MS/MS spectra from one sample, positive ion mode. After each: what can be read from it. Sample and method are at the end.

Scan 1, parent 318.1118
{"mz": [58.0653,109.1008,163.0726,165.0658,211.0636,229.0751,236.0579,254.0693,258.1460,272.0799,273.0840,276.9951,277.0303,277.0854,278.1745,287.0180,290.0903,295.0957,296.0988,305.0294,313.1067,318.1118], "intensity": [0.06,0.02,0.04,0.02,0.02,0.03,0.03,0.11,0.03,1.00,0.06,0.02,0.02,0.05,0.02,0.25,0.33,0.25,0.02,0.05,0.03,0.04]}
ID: Not annotated. Elutes at 4.9 min.

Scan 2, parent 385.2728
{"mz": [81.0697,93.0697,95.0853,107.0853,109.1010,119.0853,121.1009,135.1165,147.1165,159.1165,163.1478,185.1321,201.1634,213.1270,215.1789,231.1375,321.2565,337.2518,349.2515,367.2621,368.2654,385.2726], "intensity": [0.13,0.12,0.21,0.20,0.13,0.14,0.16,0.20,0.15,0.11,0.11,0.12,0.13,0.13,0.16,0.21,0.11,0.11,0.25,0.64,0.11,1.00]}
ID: Ion formula C25H37O3+; adduct and structure open. Elutes at 4.9 min.
Peak assignments: 385.2726 C25H37O3+ (precursor); 367.2621 C25H35O2+ loss of H2O; 349.2515 C25H33O+ loss of 2 H2O; 337.2518 C24H33O+ loss of CH4O2; 321.2565 C24H33+ loss of CH2O2 + H2O; 231.1375 C15H19O2+ loss of C10H18O; 215.1789 C16H23+ loss of C9H14O3; 213.1270 C15H17O+ loss of C10H20O2; 201.1634 C15H21+ loss of C10H16O3; 185.1321 C14H17+; 163.1478 C12H19+; 159.1165 C12H15+; 147.1165 C11H15+; 135.1165 C10H15+; 121.1009 C9H13+; 119.0853 C9H11+; 109.1010 C8H13+; 107.0853 C8H11+; 95.0853 C7H11+; 93.0697 C7H9+; 81.0697 C6H9+

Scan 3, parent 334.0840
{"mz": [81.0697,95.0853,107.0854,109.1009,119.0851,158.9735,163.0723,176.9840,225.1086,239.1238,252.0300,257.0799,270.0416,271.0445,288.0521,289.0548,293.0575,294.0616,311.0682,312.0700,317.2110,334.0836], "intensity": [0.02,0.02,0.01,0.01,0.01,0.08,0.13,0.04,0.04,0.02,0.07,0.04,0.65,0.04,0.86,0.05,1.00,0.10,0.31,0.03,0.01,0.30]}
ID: No confident match or formula. Elutes at 5.0 min.

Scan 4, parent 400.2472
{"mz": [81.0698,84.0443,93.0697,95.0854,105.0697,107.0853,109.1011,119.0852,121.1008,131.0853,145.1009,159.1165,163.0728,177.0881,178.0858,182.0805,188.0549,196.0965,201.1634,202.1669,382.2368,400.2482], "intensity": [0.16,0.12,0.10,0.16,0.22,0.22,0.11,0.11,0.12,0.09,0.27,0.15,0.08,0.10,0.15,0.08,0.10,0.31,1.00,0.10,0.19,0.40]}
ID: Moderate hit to Altersetin, CC=CC=CC1C=CC2CC(C)CCC2C1(C)C(O)=C1C(=O)C(C(C)O)N=C1O; C24H33NO4 as [M+H]+. The formula is firmer than the structure. Could also be CC=CC=CC1C=CC2CC(C)CCC2C1(C)C(=O)c1c(O)[nH]c(C(C)O)c1O. Elutes at 5.0 min.
Peak assignments: 400.2482 C24H34NO4+ (precursor); 382.2368 C24H32NO3+ loss of H2O; 201.1634 C15H21+ loss of C9H13NO4; 196.0965 C10H14NO3+; 182.0805 C9H12NO3+; 178.0858 C10H12NO2+; 159.1165 C12H15+; 145.1009 C11H13+; 131.0853 C10H11+; 121.1008 C9H13+; 119.0852 C9H11+; 109.1011 C8H13+; 107.0853 C8H11+; 105.0697 C8H9+; 95.0854 C7H11+; 93.0697 C7H9+; 84.0443 C4H6NO+; 81.0698 C6H9+

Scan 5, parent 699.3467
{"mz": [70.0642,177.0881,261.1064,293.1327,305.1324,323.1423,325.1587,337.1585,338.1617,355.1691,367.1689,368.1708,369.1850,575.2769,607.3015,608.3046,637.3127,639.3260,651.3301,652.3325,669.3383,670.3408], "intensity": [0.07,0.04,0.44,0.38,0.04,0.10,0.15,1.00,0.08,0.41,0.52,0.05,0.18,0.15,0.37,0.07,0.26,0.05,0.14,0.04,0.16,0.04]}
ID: Unknown. Elutes at 5.1 min.

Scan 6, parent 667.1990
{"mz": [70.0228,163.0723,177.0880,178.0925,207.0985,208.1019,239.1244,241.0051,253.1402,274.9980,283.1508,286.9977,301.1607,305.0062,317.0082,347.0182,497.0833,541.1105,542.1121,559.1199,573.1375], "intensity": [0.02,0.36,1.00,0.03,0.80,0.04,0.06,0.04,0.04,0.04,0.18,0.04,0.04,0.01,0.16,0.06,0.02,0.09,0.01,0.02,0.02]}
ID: No annotation. Elutes at 5.1 min.

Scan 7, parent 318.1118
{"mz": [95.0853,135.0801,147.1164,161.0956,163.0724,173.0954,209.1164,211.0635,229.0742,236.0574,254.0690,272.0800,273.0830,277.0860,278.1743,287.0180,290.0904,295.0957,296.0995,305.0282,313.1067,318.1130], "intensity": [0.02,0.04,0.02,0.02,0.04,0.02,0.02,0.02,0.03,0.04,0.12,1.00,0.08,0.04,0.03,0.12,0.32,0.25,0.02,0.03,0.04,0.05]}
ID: Not annotated. Elutes at 5.1 min.

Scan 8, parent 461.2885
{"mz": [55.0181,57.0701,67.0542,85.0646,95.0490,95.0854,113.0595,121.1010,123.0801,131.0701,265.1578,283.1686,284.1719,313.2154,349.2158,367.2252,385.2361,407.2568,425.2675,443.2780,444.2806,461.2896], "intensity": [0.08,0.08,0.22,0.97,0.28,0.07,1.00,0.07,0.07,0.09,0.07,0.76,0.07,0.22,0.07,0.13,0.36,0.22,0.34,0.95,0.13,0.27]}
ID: Ion formula C27H41O6+; adduct and structure open. Elutes at 5.1 min.
Peak assignments: 461.2896 C27H41O6+ (precursor); 443.2780 C27H39O5+ loss of H2O; 425.2675 C27H37O4+ loss of 2 H2O; 407.2568 C27H35O3+ loss of 3 H2O; 385.2361 C24H33O4+ loss of C3H8O2; 367.2252 C24H31O3+ loss of C3H10O3; 349.2158 C24H29O2+ loss of C3H12O4; 313.2154 C21H29O2+ loss of C6H12O4; 283.1686 C19H23O2+ loss of C8H18O4; 131.0701 C6H11O3+; 123.0801 C8H11O+; 121.1010 C9H13+; 113.0595 C6H9O2+; 95.0854 C7H11+; 95.0490 C6H7O+; 85.0646 C5H9O+; 67.0542 C5H7+; 57.0701 C4H9+; 55.0181 C3H3O+

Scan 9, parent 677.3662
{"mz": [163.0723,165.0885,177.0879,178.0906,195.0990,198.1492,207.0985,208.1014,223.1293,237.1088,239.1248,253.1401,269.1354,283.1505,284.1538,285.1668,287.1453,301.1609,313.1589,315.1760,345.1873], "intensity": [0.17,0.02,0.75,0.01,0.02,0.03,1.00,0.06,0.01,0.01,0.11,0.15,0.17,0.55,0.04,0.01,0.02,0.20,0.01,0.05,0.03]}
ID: Unknown. Elutes at 5.1 min.

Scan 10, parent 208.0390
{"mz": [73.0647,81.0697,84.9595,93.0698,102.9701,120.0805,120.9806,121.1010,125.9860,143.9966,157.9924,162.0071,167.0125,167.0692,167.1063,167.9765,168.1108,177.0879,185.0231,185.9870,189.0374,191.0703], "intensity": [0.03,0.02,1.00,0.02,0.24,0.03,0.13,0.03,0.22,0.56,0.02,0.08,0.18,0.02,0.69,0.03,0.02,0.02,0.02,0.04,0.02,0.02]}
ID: Not annotated. Elutes at 5.2 min.

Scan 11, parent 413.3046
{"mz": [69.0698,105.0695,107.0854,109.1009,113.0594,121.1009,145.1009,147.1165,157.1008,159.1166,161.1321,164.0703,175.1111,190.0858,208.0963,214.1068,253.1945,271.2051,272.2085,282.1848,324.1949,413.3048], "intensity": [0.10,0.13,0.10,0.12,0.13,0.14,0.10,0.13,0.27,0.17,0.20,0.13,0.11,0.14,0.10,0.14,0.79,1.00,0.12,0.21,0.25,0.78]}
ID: Ion formula C27H41O3+; adduct and structure open. Likely class: Steroids and steroid derivatives. Elutes at 5.2 min.
Peak assignments: 413.3048 C27H41O3+ (precursor); 271.2051 C19H27O+ loss of C8H14O2; 253.1945 C19H25+ loss of C8H16O3; 175.1111 C12H15O+; 161.1321 C12H17+; 159.1166 C12H15+; 157.1008 C12H13+; 147.1165 C11H15+; 145.1009 C11H13+; 121.1009 C9H13+; 113.0594 C6H9O2+; 109.1009 C8H13+; 107.0854 C8H11+; 105.0695 C8H9+; 69.0698 C5H9+

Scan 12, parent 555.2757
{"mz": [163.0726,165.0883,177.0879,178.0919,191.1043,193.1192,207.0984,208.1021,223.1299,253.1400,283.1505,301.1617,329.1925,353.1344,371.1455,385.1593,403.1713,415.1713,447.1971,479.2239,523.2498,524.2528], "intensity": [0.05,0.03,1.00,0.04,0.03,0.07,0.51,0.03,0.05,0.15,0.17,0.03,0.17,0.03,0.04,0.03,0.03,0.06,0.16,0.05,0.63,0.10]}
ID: Not annotated. Elutes at 5.2 min.

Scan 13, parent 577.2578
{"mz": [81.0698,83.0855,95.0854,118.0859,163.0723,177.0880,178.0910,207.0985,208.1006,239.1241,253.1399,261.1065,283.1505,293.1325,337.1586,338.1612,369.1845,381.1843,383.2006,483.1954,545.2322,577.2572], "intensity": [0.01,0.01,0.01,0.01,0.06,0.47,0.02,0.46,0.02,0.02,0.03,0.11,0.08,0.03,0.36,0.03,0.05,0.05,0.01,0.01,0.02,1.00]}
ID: No confident match or formula. Elutes at 5.2 min.

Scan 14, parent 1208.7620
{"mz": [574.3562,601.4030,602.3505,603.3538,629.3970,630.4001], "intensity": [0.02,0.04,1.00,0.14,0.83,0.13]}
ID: Unknown. Elutes at 5.3 min.

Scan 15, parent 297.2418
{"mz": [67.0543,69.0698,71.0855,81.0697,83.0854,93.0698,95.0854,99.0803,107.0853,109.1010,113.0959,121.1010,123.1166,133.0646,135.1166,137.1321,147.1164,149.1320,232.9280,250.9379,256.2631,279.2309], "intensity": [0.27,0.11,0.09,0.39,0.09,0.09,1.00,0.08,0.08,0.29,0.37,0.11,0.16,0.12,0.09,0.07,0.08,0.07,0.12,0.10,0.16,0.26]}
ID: Ion formula C18H33O3+; adduct and structure open. Elutes at 5.3 min.
Peak assignments: 279.2309 C18H31O2+ loss of H2O; 149.1320 C11H17+ loss of C7H16O3; 147.1164 C11H15+ loss of C7H18O3; 137.1321 C10H17+ loss of C8H16O3; 135.1166 C10H15+ loss of C8H18O3; 133.0646 C9H9O+ loss of C9H24O2; 123.1166 C9H15+ loss of C9H18O3; 121.1010 C9H13+ loss of C9H20O3; 113.0959 C7H13O+ loss of C11H20O2; 109.1010 C8H13+ loss of C10H20O3; 107.0853 C8H11+ loss of C10H22O3; 99.0803 C6H11O+ loss of C12H22O2; 95.0854 C7H11+; 93.0698 C7H9+; 83.0854 C6H11+; 81.0697 C6H9+; 71.0855 C5H11+; 69.0698 C5H9+; 67.0543 C5H7+

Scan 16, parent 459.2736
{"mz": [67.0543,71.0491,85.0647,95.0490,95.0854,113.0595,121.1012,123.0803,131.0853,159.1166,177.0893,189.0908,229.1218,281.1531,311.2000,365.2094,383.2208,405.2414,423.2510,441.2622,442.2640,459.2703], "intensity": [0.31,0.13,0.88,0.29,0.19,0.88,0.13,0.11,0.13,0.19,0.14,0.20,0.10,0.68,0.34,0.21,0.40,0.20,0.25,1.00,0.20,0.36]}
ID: Ion formula C27H39O6+; adduct and structure open. Elutes at 5.3 min.
Peak assignments: 459.2703 C27H39O6+ (precursor); 441.2622 C27H37O5+ loss of H2O; 423.2510 C27H35O4+ loss of 2 H2O; 405.2414 C27H33O3+ loss of 3 H2O; 383.2208 C24H31O4+ loss of C3H8O2; 365.2094 C24H29O3+ loss of C3H10O3; 311.2000 C21H27O2+ loss of C6H12O4; 281.1531 C19H21O2+ loss of C8H18O4; 229.1218 C15H17O2+; 189.0908 C12H13O2+; 159.1166 C12H15+; 131.0853 C10H11+; 123.0803 C8H11O+; 121.1012 C9H13+; 113.0595 C6H9O2+; 95.0854 C7H11+; 95.0490 C6H7O+; 85.0647 C5H9O+; 71.0491 C4H7O+; 67.0543 C5H7+

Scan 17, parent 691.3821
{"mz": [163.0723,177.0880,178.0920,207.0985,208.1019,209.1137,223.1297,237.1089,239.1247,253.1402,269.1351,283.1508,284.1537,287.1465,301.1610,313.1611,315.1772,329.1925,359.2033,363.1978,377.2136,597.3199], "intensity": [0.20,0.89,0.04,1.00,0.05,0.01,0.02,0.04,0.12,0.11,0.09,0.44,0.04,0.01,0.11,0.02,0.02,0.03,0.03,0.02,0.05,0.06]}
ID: Not annotated. Elutes at 5.3 min.

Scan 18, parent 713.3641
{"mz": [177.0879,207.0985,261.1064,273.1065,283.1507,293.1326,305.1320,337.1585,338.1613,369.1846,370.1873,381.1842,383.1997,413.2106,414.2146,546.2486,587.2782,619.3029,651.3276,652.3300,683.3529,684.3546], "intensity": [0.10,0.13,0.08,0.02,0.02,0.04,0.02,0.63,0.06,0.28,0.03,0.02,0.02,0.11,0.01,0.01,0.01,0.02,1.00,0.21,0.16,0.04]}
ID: Unassigned. Elutes at 5.3 min.

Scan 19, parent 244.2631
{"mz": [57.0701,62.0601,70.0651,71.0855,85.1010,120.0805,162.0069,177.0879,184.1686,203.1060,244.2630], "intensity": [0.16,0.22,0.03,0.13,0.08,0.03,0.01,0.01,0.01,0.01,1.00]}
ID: Ion formula C15H34NO+; adduct and structure open. Elutes at 5.3 min.
Peak assignments: 244.2630 C15H34NO+ (precursor); 85.1010 C6H13+ loss of C9H21NO; 71.0855 C5H11+ loss of C10H23NO; 70.0651 C4H8N+ loss of C11H26O; 62.0601 C2H8NO+ loss of C13H26; 57.0701 C4H9+ loss of C11H25NO

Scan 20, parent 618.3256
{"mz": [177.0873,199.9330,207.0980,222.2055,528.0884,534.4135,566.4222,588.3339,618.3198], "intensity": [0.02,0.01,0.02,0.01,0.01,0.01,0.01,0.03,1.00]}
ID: No confident match or formula. Elutes at 5.4 min.

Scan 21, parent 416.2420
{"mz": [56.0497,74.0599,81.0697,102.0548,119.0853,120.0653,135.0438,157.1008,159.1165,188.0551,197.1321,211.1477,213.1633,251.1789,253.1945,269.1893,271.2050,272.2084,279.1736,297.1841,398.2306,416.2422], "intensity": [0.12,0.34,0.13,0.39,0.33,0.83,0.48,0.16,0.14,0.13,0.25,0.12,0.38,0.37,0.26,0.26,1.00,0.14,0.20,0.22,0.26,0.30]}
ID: Ion formula C24H34NO5+; adduct and structure open. Elutes at 5.4 min.
Peak assignments: 416.2422 C24H34NO5+ (precursor); 398.2306 C24H32NO4+ loss of H2O; 297.1841 C20H25O2+ loss of C4H9NO3; 279.1736 C20H23O+ loss of C4H11NO4; 271.2050 C19H27O+ loss of C5H7NO4; 269.1893 C19H25O+ loss of C5H9NO4; 253.1945 C19H25+ loss of C5H9NO5; 251.1789 C19H23+ loss of C5H11NO5; 213.1633 C16H21+; 211.1477 C16H19+; 197.1321 C15H17+; 188.0551 C7H10NO5+; 159.1165 C12H15+; 157.1008 C12H13+; 135.0438 C8H7O2+; 120.0653 C4H10NO3+; 119.0853 C9H11+; 102.0548 C4H8NO2+; 81.0697 C6H9+; 74.0599 C3H8NO+; 56.0497 C3H6N+

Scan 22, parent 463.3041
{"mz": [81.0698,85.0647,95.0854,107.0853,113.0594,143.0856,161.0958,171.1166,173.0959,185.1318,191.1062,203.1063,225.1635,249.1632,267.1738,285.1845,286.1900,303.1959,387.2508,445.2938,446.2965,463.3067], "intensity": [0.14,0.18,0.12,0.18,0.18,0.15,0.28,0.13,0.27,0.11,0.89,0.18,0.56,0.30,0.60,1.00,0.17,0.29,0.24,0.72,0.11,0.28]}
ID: Ion C27H43O6+, likely [M+H]+ of C27H42O6; structure open. Elutes at 5.4 min.
Peak assignments: 463.3067 C27H43O6+ (precursor); 445.2938 C27H41O5+ loss of H2O; 303.1959 C19H27O3+ loss of C8H16O3; 285.1845 C19H25O2+ loss of C8H18O4; 249.1632 C19H21+; 225.1635 C17H21+; 203.1063 C13H15O2+; 191.1062 C12H15O2+; 185.1318 C14H17+; 173.0959 C12H13O+; 171.1166 C13H15+; 161.0958 C11H13O+; 143.0856 C11H11+; 113.0594 C6H9O2+; 107.0853 C8H11+; 95.0854 C7H11+; 85.0647 C5H9O+; 81.0698 C6H9+

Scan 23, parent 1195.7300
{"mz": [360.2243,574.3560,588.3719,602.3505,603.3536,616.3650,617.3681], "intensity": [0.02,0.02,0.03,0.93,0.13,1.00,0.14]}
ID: No confident match or formula. Elutes at 5.5 min.

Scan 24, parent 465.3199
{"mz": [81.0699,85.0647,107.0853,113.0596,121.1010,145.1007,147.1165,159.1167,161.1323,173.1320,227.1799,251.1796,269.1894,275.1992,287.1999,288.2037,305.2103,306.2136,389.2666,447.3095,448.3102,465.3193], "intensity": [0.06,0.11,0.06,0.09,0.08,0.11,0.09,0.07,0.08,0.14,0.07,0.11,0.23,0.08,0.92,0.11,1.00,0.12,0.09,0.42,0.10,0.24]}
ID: Ion formula C27H45O6+; adduct and structure open. Likely class: Steroids and steroid derivatives. Elutes at 5.5 min.
Peak assignments: 465.3193 C27H45O6+ (precursor); 447.3095 C27H43O5+ loss of H2O; 389.2666 C24H37O4+ loss of C3H8O2; 305.2103 C19H29O3+ loss of C8H16O3; 287.1999 C19H27O2+ loss of C8H18O4; 275.1992 C18H27O2+ loss of C9H18O4; 251.1796 C19H23+; 227.1799 C17H23+; 173.1320 C13H17+; 161.1323 C12H17+; 159.1167 C12H15+; 147.1165 C11H15+; 145.1007 C11H13+; 121.1010 C9H13+; 113.0596 C6H9O2+; 107.0853 C8H11+; 85.0647 C5H9O+; 81.0699 C6H9+

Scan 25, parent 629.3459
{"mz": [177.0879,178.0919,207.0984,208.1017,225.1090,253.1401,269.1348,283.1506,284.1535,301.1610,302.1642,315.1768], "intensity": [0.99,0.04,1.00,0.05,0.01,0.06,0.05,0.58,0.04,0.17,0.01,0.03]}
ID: Unknown. Elutes at 5.5 min.

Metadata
MS platform: Q Exactive
Study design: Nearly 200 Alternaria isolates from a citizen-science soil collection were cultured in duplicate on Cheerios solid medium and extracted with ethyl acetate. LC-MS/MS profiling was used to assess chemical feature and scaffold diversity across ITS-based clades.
Sample metadata: extract: ethyl acetate; material: fungal culture extract; run type: medium control; time: 3 weeks; method: C18 reverse phase, positive ESI, Q Exactive
Dataset: Chemical and Genetic Fungal Diversity
